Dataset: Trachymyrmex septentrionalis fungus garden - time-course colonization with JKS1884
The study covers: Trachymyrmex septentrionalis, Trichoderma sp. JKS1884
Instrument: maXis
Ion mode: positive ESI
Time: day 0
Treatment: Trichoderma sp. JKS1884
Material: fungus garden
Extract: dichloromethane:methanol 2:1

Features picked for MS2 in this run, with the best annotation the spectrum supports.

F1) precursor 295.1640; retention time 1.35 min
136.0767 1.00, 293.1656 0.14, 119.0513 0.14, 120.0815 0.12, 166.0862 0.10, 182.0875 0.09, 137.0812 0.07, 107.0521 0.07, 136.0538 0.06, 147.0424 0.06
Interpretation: C15H23N2O4+; most likely C15H22N2O4 as [M+H]+. No structure assigned. Class: Carboxylic acids and derivatives.
Fragment ions: 120.0815 C8H10N+; 136.0767 C8H10NO+; 166.0862 C9H12NO2+

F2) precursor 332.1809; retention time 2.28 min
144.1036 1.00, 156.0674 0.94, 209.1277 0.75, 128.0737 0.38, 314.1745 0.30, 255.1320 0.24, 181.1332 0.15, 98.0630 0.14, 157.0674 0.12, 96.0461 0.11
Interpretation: C14H26N3O6+; most likely C14H25N3O6 as [M+H]+. No structure assigned.
Fragment ions: 144.1036 C7H14NO2+; 156.0674 C7H10NO3+; 314.1745 C14H24N3O5+ loss of H2O

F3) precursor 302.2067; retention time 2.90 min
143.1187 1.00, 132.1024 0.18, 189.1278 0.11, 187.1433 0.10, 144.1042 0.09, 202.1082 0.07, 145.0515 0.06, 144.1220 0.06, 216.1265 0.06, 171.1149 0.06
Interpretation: C14H28N3O4+; most likely C14H27N3O4 as [M+H]+. No structure assigned.
Fragment ions: 132.1024 C6H14NO2+; 143.1187 C7H15N2O+; 171.1149 C8H15N2O2+; 189.1278 C13H17O+; 202.1082 C9H16NO4+
